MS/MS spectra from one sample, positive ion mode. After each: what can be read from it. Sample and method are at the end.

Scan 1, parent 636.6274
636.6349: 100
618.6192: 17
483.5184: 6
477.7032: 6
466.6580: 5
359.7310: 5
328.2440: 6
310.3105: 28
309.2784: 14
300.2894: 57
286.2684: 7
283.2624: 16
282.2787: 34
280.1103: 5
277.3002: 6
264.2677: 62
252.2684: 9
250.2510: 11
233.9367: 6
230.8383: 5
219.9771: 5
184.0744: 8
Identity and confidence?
Fragment formulas: 310.3105 C20H40NO+, 300.2894 C18H38NO2+, 282.2787 C18H36NO+, 264.2677 C18H34N+. Cer 18:1;O2/23:0, C41H81NO3, [M+H]+; ceramide by its class-specific fragments. It comes off at 24.9 min.

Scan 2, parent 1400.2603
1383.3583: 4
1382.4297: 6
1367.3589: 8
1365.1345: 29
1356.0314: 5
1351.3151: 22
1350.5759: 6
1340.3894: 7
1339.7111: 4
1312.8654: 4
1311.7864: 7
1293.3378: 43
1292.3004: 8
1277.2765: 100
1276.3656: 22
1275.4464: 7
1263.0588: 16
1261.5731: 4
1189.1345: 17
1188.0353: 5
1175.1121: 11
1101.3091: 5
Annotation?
No confident match or formula. It comes off at 24.9 min.

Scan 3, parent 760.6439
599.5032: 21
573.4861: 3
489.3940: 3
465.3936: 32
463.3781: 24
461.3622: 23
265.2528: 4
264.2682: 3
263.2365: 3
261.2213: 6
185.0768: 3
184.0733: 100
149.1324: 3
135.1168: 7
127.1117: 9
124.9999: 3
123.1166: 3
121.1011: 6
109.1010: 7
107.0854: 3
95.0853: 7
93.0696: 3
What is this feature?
Assigned ions: 465.3936 C29H53O4+, 463.3781 C29H51O4+, 461.3622 C29H49O4+. Level 3: TG 44:4 | C47H82O6 | [M+NH4]+. It comes off at 25.0 min.

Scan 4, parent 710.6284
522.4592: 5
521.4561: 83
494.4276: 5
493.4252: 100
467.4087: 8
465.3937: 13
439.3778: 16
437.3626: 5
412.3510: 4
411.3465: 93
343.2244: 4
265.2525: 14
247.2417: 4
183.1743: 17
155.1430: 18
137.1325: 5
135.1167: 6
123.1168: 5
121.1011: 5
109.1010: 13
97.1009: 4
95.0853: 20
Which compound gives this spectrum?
Main product ions: 521.4561 C33H61O4+, 493.4252 C31H57O4+, 411.3465 C25H47O4+, 183.1743 C12H23O+, 155.1430 C10H19O+, 95.0853 C7H11+. [M+NH4]+ of TG 40:1, C43H80O6 (rule-based lipid annotation). It comes off at 25.3 min.

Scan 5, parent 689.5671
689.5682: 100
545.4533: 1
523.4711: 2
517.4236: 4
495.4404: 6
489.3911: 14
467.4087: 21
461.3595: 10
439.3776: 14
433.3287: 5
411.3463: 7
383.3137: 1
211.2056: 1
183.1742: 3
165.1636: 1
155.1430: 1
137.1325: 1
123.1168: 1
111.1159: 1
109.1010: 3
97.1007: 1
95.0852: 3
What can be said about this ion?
Peaks explained: 495.4404 C31H59O4+, 489.3911 C29H54NaO4+, 467.4087 C29H55O4+, 461.3595 C27H50NaO4+, 439.3776 C27H51O4+, 411.3463 C25H47O4+. Ion formula probably C41H78NaO6+. It comes off at 25.3 min.

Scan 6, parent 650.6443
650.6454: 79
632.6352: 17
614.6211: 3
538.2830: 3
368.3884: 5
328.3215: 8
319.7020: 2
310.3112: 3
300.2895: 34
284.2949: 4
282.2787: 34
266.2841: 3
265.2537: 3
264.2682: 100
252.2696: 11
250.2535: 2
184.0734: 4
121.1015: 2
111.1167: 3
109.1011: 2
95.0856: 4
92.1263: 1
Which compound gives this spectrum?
Fragment formulas: 632.6352 C42H82NO2+, 300.2895 C18H38NO2+, 282.2787 C18H36NO+, 264.2682 C18H34N+. Cer 18:1;O2/24:0, C42H83NO3, [M+H]+; ceramide by its class-specific fragments. It comes off at 25.3 min.

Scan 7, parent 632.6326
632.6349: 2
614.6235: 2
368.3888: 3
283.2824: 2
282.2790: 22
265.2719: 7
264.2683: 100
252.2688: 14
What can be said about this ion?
Fragments: 282.2790 C18H36NO+, 264.2683 C18H34N+, 252.2688 C17H34N+. The ion is C42H82NO2+. Likely class: Sphingolipids. It comes off at 25.3 min.

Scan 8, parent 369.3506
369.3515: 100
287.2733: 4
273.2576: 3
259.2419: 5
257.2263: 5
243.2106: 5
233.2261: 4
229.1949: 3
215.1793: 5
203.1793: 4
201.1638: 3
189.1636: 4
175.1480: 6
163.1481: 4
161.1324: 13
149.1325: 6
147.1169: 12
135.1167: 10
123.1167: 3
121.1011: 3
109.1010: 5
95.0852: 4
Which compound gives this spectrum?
Fragments: 175.1480 C13H19+, 161.1324 C12H17+, 147.1169 C11H15+, 135.1167 C10H15+. The ion is C27H45+. Likely class: Steroids and steroid derivatives. It comes off at 25.4 min.

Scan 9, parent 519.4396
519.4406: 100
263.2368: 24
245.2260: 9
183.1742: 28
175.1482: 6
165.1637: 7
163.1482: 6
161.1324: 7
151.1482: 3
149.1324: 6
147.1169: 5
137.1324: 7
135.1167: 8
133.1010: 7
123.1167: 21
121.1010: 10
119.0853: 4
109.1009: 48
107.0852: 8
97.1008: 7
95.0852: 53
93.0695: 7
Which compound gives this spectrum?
Peaks explained: 183.1742 C12H23O+, 109.1009 C8H13+, 95.0852 C7H11+. The ion is C33H59O4+. It comes off at 25.4 min.

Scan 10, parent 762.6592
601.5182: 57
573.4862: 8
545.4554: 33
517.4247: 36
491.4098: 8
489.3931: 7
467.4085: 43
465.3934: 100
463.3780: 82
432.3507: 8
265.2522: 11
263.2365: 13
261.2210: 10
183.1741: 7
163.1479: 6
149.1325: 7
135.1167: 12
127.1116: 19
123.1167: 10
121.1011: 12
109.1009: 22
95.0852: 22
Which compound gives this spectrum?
Peaks explained: 601.5182 C39H69O4+, 545.4554 C35H61O4+, 517.4247 C33H57O4+, 467.4085 C29H55O4+, 465.3934 C29H53O4+, 463.3780 C29H51O4+. triacylglycerol; TG 44:3; C47H84O6; [M+NH4]+. It comes off at 25.5 min.

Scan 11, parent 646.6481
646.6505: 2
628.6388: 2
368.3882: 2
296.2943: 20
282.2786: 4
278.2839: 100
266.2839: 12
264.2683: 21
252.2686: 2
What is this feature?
Fragments: 296.2943 C19H38NO+, 278.2839 C19H36N+, 266.2839 C18H36N+, 264.2683 C18H34N+. The ion is C43H84NO2+. Likely class: Sphingolipids. It comes off at 25.6 min.

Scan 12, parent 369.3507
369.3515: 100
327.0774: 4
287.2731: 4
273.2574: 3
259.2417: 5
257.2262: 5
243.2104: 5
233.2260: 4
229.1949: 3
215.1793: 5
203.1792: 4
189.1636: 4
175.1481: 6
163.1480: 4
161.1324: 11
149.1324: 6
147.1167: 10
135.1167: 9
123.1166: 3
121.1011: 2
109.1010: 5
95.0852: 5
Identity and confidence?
The ion is C27H45+. It comes off at 25.6 min.

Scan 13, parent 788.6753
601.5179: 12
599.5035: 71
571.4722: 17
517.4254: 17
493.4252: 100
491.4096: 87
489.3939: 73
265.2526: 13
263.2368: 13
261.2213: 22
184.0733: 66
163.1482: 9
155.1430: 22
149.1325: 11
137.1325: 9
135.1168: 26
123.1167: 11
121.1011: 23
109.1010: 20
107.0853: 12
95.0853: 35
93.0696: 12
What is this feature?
Fragments: 493.4252 C31H57O4+, 491.4096 C31H55O4+, 489.3939 C31H53O4+. triacylglycerol; TG 46:4; C49H86O6; [M+NH4]+. It comes off at 25.7 min.

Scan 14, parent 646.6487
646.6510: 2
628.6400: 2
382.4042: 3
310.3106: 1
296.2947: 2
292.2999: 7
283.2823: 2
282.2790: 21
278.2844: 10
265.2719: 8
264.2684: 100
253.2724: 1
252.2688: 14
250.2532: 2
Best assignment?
ceramide; Cer 18:1;O2/25:0; C43H85NO3; [M+H-H2O]+. It comes off at 25.7 min.

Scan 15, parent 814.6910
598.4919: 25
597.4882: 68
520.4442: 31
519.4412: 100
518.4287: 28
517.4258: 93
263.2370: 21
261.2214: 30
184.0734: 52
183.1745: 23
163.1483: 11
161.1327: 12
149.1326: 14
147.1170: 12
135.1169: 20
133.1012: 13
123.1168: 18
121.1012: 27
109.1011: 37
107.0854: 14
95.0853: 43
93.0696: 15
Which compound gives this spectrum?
Peaks explained: 597.4882 C39H65O4+, 519.4412 C33H59O4+, 517.4258 C33H57O4+, 261.2214 C18H29O+, 109.1011 C8H13+, 95.0853 C7H11+. triacylglycerol; TG 48:5; C51H88O6; [M+NH4]+. It comes off at 25.7 min.

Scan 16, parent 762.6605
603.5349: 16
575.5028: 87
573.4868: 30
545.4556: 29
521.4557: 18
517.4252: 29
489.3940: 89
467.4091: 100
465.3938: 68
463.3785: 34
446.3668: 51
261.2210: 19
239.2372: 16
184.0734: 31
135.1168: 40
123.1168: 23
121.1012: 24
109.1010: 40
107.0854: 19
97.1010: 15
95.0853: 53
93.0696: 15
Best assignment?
Peaks explained: 489.3940 C31H53O4+, 467.4091 C29H55O4+. Lipid: TG 44:3 (C47H84O6, [M+NH4]+). It comes off at 25.7 min.

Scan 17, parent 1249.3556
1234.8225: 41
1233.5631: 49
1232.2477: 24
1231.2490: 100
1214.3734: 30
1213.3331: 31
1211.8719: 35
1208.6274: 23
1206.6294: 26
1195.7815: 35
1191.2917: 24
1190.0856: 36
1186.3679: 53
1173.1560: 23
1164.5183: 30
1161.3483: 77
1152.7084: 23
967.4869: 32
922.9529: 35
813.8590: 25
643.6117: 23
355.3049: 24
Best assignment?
Unassigned. It comes off at 25.9 min.

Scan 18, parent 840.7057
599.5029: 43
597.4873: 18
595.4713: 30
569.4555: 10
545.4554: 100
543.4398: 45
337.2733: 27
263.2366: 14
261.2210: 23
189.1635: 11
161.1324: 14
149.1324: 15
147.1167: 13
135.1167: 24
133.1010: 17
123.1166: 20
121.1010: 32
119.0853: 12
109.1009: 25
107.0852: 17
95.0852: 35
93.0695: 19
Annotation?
Fragment formulas: 599.5029 C39H67O4+, 545.4554 C35H61O4+, 543.4398 C35H59O4+, 95.0852 C7H11+. Lipid: TG 50:6 (C53H90O6, [M+NH4]+). It comes off at 25.9 min.

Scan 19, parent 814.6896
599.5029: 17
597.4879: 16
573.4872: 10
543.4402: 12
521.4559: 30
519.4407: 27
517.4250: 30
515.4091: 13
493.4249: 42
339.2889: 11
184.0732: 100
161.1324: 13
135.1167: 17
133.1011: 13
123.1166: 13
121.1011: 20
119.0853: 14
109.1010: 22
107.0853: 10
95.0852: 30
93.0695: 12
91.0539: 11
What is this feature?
Main product ions: 521.4559 C33H61O4+, 517.4250 C33H57O4+, 493.4249 C31H57O4+, 95.0852 C7H11+. Level 3: TG 48:5 | C51H88O6 | [M+NH4]+. It comes off at 25.9 min.

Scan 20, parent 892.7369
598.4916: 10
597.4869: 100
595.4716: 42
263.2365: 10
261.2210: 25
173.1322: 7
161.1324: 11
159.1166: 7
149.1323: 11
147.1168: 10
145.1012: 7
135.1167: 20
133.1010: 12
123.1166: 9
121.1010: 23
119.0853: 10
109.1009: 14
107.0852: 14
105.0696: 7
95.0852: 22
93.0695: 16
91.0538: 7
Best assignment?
Main product ions: 597.4869 C39H65O4+, 595.4716 C39H63O4+. Level 3: TG 54:8 | C57H94O6 | [M+NH4]+. It comes off at 26.0 min.

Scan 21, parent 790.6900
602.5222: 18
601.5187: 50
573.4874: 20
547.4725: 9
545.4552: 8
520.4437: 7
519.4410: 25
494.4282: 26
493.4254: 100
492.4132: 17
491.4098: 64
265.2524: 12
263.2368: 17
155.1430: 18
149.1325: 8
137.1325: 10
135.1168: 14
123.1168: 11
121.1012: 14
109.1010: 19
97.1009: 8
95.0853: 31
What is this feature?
Peaks explained: 601.5187 C39H69O4+, 573.4874 C37H65O4+, 519.4410 C33H59O4+, 493.4254 C31H57O4+, 491.4098 C31H55O4+, 95.0853 C7H11+. triacylglycerol; TG 46:3; C49H88O6; [M+NH4]+. It comes off at 26.1 min.

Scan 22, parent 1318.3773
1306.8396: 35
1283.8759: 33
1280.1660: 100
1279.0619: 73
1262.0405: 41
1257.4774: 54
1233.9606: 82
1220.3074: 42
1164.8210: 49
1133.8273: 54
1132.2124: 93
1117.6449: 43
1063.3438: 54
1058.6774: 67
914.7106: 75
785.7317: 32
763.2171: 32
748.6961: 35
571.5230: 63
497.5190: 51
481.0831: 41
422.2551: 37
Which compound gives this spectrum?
Unassigned. It comes off at 26.2 min.

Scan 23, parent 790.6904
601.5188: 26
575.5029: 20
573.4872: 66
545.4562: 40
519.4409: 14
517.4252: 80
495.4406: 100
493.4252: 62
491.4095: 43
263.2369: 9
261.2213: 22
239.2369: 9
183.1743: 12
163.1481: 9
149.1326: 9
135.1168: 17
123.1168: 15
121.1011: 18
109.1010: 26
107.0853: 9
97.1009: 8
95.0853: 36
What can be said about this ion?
Main product ions: 573.4872 C37H65O4+, 517.4252 C33H57O4+, 495.4406 C31H59O4+, 493.4252 C31H57O4+. Level 3: TG 46:3 | C49H88O6 | [M+NH4]+. It comes off at 26.2 min.

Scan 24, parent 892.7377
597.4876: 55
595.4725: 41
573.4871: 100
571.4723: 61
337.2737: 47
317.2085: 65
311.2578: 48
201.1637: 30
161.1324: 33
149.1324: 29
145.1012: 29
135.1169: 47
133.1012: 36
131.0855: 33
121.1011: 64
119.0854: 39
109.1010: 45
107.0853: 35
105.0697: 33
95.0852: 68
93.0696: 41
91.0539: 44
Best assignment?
Fragment formulas: 573.4871 C37H65O4+, 571.4723 C37H63O4+, 121.1011 C9H13+, 95.0852 C7H11+. Lipid: TG 54:8 (C57H94O6, [M+NH4]+). It comes off at 26.3 min.

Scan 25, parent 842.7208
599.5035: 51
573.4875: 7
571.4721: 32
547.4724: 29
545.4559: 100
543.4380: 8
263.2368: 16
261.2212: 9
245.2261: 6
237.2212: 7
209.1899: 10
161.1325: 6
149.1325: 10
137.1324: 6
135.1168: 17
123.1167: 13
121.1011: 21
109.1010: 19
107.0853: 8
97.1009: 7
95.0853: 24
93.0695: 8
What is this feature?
Level 3: TG 50:5 | C53H92O6 | [M+NH4]+. It comes off at 26.3 min.

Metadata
Instrument: LTQ Velos ETD
Study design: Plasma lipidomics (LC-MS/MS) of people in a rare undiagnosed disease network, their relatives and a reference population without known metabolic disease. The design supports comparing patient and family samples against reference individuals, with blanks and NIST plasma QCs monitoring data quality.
Method: LC-MS/MS lipidomics positive mode
Run type: pooled QC
Study: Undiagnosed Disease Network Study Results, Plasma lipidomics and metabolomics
